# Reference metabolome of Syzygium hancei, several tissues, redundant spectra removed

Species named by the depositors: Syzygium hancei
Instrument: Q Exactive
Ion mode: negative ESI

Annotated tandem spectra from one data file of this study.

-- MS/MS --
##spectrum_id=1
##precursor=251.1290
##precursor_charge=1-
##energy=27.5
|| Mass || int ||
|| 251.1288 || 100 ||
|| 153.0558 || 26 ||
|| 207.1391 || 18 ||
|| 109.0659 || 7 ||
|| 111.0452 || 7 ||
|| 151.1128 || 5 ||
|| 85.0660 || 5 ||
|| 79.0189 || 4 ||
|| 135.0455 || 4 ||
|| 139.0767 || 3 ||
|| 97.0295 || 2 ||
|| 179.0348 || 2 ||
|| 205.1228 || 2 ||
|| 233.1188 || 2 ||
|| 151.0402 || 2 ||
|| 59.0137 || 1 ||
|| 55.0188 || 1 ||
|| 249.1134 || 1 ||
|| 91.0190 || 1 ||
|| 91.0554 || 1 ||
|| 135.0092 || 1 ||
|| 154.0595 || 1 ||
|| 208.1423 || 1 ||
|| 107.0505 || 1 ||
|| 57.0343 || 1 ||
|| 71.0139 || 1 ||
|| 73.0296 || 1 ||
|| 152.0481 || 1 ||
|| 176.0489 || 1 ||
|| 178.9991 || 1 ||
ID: Fragment formulas: 207.1391 C13H19O2-, 153.0558 C8H9O3-, 151.1128 C10H15O-, 111.0452 C6H7O2-, 109.0659 C7H9O-, 85.0660 C5H9O-. Ion formula C14H19O4-; adduct and structure open. Likely class: Organooxygen compounds. Confidence 1.00.

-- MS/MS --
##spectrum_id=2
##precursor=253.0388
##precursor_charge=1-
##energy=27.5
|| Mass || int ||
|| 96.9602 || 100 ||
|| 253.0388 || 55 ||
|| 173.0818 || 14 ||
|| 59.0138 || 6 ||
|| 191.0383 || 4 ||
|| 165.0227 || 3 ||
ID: Main product ions: 173.0818 C8H13O4-, 96.9602 HO4S-, 59.0138 C2H3O2-. Ion C8H13O7S-, likely [M-H]- of C8H14O7S; structure open. Confidence 0.98.

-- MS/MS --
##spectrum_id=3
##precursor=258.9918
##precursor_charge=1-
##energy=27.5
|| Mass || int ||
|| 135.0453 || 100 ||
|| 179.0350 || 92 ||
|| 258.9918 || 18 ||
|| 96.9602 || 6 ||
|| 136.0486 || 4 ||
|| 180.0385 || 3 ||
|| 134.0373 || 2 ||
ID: Assigned ions: 179.0350 C9H7O4-, 135.0453 C8H7O2-, 96.9602 HO4S-. Ion C9H7O7S-, likely [M-H]- of C9H8O7S; structure open. Likely class: Cinnamic acids and derivatives. Confidence 0.98.
Chance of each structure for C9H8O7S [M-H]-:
- 0.12 caffeic acid 3-sulfate, O=C(O)C=Cc1ccc(O)c(OS(=O)(=O)O)c1
- 0.11 Caffeic acid 4-O-sulfate, O=C(O)C=Cc1ccc(OS(=O)(=O)O)c(O)c1
- 0.77 other

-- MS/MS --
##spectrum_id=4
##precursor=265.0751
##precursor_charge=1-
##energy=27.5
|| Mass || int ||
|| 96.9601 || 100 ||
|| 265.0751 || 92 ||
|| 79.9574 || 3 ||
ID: Ion C10H17O6S-, likely [M-H]- of C10H18O6S; structure open. Confidence 0.99.

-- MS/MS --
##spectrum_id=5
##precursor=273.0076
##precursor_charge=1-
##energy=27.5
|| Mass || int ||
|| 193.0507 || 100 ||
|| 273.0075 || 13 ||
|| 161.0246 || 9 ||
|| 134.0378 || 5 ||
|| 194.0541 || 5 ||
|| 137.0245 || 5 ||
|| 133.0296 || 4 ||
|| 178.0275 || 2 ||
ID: Peaks explained: 193.0507 C10H9O4-, 161.0246 C9H5O3-, 137.0245 C7H5O3-. Ion C10H9O7S-, likely [M-H]- of C10H10O7S; structure open. Likely class: Cinnamic acids and derivatives. Confidence 1.00.
Chance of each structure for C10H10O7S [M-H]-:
- 0.16 methyl 3-(4-hydroxy-3-sulfooxyphenyl)prop-2-enoate, COC(=O)C=Cc1ccc(O)c(OS(=O)(=O)O)c1
- 0.06 methyl 3-(3-hydroxy-4-sulfooxyphenyl)prop-2-enoate, COC(=O)C=Cc1ccc(OS(=O)(=O)O)c(O)c1
- 0.78 other

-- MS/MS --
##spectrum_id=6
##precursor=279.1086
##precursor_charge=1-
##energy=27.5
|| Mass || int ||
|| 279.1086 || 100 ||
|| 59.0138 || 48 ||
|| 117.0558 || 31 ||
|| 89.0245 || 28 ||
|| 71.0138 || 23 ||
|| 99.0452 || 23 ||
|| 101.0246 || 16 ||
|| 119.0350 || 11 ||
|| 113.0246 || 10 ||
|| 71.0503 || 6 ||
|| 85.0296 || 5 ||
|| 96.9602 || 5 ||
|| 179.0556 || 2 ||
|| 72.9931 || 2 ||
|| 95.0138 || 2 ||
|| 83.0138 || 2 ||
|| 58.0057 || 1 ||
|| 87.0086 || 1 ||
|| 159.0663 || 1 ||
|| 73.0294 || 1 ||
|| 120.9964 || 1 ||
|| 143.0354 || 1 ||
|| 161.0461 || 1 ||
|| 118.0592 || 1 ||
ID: Fragment formulas: 117.0558 C5H9O3-, 59.0138 C2H3O2-. Ion C11H19O8-, likely [M-H]- of C11H20O8; structure open. Confidence 0.97.

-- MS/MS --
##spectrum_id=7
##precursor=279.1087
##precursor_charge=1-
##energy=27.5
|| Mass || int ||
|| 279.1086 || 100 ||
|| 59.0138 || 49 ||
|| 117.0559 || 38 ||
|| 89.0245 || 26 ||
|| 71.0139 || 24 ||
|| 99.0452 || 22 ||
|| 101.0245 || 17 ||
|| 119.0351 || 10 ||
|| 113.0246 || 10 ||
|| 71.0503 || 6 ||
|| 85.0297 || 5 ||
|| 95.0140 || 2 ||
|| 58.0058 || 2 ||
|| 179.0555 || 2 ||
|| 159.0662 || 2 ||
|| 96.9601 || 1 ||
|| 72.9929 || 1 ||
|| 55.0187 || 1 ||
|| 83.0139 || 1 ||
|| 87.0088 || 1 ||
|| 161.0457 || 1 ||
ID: Fragments: 117.0559 C5H9O3-, 101.0245 C4H5O3-, 99.0452 C5H7O2-, 89.0245 C3H5O3-, 71.0139 C3H3O2-, 59.0138 C2H3O2-. Ion C11H19O8-, likely [M-H]- of C11H20O8; structure open. Confidence 0.98.

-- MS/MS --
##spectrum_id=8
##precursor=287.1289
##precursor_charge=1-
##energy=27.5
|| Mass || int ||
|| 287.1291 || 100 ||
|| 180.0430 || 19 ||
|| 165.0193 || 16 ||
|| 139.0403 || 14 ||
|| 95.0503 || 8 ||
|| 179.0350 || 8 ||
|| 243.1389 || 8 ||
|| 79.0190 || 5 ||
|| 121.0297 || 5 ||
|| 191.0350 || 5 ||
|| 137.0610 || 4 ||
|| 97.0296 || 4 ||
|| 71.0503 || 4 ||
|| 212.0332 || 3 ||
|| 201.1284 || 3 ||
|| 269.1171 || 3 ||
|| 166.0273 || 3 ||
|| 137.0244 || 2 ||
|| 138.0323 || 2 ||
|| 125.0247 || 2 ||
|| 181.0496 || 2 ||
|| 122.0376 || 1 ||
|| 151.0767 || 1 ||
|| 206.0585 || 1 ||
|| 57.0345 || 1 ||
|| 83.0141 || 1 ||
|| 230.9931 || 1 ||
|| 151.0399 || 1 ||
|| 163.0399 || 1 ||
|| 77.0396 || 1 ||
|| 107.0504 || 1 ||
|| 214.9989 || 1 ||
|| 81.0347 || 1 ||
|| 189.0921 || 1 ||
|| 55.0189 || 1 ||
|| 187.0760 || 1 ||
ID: Ion C17H19O4-, likely [M-H]- of C17H20O4; structure open. Confidence 0.99.

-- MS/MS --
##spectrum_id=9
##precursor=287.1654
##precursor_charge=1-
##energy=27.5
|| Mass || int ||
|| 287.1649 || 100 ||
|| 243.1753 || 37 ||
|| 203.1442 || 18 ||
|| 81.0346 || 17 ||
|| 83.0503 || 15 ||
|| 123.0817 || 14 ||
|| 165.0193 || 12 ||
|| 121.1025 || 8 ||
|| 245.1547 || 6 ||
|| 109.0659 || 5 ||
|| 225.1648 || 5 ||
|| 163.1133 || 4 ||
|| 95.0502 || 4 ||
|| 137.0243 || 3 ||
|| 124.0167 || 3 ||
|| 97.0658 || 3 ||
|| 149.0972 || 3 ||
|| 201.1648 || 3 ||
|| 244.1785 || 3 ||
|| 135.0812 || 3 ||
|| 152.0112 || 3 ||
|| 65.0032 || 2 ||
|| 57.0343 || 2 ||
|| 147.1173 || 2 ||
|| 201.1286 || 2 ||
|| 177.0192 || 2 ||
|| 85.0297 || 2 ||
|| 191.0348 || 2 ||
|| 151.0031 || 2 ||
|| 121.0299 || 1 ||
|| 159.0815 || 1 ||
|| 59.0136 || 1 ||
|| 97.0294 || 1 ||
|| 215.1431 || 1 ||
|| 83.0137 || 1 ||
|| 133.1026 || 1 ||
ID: Assigned ions: 243.1753 C17H23O-, 203.1442 C14H19O-, 81.0346 C5H5O-. Ion C18H23O3-, likely [M-H]- of C18H24O3; structure open. Confidence 0.99.

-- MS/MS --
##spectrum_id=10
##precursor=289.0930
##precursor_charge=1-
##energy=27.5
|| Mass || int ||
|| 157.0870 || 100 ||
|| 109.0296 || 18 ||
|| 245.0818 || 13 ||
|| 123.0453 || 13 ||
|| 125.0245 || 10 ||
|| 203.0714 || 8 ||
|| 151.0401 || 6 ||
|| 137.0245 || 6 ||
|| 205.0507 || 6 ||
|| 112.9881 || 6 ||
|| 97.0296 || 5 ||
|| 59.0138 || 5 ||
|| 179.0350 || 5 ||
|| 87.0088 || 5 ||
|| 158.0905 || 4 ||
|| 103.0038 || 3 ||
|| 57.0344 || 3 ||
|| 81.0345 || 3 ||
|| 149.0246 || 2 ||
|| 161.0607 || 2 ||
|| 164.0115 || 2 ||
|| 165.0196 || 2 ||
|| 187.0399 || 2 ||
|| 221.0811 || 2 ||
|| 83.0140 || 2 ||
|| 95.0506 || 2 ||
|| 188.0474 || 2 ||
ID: Fragments: 157.0870 C8H13O3-, 123.0453 C7H7O2-, 109.0296 C6H5O2-. Ion C12H17O8-, likely [M-H]- of C12H18O8; structure open. Confidence 0.95.

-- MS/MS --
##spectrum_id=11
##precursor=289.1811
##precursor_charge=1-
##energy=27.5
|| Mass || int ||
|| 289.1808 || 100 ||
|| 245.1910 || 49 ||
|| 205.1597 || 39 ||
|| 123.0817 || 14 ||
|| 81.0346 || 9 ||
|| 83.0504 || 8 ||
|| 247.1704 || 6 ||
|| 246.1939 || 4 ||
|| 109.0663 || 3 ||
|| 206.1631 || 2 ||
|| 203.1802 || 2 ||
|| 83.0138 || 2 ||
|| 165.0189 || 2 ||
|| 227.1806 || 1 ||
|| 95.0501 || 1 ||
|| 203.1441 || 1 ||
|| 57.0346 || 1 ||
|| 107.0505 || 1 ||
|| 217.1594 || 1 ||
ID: Peaks explained: 245.1910 C17H25O-, 205.1597 C14H21O-, 123.0817 C8H11O-. Ion formula C18H25O3-; adduct and structure open. Confidence 1.00.

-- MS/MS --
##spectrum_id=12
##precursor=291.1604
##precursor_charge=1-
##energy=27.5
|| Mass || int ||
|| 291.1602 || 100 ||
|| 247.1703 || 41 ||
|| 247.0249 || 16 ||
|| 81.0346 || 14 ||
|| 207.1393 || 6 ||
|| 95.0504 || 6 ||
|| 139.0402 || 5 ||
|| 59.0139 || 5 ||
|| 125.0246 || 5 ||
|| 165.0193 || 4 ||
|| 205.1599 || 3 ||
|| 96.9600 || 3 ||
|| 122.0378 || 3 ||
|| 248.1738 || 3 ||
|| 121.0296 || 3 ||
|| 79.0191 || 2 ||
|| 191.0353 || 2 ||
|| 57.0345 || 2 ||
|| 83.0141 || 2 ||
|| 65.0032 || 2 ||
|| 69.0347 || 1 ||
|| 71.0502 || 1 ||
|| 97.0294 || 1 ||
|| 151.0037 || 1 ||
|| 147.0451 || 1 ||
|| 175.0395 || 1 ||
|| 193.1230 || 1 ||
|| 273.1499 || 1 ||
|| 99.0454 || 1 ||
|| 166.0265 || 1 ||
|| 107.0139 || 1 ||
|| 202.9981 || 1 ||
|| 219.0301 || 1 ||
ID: Assigned ions: 247.1703 C16H23O2-, 207.1393 C13H19O2-, 81.0346 C5H5O-. Ion C17H23O4-, likely [M-H]- of C17H24O4; structure open. Confidence 0.99.
Chance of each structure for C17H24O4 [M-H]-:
- 0.14 C=CCCCCCCCCC(=O)c1c(O)cc(O)cc1O (in silico)
- 0.86 other

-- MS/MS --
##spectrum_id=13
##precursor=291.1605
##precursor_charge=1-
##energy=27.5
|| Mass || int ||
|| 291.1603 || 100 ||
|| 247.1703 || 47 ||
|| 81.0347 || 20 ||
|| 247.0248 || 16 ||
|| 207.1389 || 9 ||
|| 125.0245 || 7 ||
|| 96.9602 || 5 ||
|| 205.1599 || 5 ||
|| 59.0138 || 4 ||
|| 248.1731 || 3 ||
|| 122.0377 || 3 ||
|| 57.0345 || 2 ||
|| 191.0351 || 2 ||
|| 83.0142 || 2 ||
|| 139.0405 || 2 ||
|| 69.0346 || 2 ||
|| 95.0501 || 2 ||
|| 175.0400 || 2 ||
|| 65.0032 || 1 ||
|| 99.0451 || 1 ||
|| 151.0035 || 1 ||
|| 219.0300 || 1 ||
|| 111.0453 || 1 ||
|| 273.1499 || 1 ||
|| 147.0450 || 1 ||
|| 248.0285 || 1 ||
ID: Assigned ions: 247.1703 C16H23O2-, 207.1389 C13H19O2-, 205.1599 C14H21O-, 125.0245 C6H5O3-, 81.0347 C5H5O-, 59.0138 C2H3O2-. Ion C17H23O4-, likely [M-H]- of C17H24O4; structure open. Confidence 0.99.
Chance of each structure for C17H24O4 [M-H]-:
- 0.14 C=CCCCCCCCCC(=O)c1c(O)cc(O)cc1O (in silico)
- 0.86 other

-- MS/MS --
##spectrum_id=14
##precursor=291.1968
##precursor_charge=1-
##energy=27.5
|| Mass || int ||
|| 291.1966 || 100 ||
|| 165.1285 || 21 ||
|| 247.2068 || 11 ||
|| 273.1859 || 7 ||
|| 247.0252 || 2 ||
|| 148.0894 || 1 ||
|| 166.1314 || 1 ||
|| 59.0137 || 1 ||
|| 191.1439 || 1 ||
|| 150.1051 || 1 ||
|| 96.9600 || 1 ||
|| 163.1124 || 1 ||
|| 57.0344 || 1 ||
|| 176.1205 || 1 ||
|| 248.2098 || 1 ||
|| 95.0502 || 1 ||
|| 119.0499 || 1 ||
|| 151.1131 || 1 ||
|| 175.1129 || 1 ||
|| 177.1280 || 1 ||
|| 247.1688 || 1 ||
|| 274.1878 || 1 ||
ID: Peaks explained: 273.1859 C18H25O2-, 247.2068 C17H27O-, 165.1285 C11H17O-, 59.0137 C2H3O2-. Ion C18H27O3-, likely [M-H]- of C18H28O3; structure open. Confidence 0.99.
Chance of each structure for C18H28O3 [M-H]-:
- 0.28 8-[3-oxo-2-[(E)-pent-2-enyl]cyclopenten-1-yl]octanoic acid, CCC=CCC1=C(CCCCCCCC(=O)O)CCC1=O
- 0.12 10-OPDA, CCC=CCC1C=CC(=O)C1CCCCCCCC(=O)O
- 0.04 CCCCC=CC1CCC(=O)C1CC=CCCCC(=O)O
- 0.56 other

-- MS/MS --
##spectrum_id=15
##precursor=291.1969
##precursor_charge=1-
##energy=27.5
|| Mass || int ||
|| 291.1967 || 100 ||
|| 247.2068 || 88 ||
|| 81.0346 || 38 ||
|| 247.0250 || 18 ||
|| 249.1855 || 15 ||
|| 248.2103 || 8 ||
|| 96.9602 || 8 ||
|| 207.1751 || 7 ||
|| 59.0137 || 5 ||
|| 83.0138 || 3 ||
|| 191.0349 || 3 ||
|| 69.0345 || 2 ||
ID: Fragments: 249.1855 C16H25O2-, 247.2068 C17H27O-, 81.0346 C5H5O-. Ion C18H27O3-, likely [M-H]- of C18H28O3; structure open. Confidence 0.95.

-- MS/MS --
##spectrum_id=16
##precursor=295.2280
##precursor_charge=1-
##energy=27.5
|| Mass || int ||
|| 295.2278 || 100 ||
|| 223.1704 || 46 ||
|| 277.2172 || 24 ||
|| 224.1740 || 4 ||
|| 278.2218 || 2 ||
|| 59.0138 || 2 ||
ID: Fragment formulas: 277.2172 C18H29O2-, 223.1704 C14H23O2-. Ion C18H31O3-, likely [M-H]- of C18H32O3; structure open. Confidence 0.99.

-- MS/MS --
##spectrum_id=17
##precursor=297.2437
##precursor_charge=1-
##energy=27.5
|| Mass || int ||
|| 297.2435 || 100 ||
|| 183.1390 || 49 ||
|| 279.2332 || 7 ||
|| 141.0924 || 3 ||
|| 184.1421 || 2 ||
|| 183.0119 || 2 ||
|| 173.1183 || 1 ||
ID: Peaks explained: 279.2332 C18H31O2-, 183.1390 C11H19O2-, 141.0924 C8H13O2-. Ion formula C18H33O3-; adduct and structure open. Likely class: Fatty Acyls. Confidence 1.00.

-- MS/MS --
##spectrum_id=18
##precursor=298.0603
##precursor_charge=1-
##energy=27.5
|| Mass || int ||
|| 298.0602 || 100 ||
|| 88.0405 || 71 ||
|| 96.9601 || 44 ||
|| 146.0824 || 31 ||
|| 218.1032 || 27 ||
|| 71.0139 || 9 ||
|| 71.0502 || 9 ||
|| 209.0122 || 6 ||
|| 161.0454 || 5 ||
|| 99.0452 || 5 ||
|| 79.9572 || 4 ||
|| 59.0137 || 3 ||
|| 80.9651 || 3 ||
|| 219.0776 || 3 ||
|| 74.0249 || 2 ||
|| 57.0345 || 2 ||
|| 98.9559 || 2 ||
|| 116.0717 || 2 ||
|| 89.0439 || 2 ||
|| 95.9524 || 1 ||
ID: Peaks explained: 218.1032 C9H16NO5-, 146.0824 C6H12NO3-, 96.9601 HO4S-, 88.0405 C3H6NO2-, 71.0502 C4H7O-, 71.0139 C3H3O2-. Ion C9H16NO8S-, likely [M-H]- of C9H17NO8S; structure open. Confidence 0.98.
Chance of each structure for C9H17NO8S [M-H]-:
- 0.15 CC(C)(COS(=O)(=O)O)C(O)C(=O)NCCC(=O)O (in silico)
- 0.07 CC(C)(CO)C(O)C(=O)NCCC(=O)OS(=O)(=O)O
- 0.06 CC(C)(CO)C(OS(=O)(=O)O)C(=O)NCCC(=O)O (in silico)
- 0.72 other
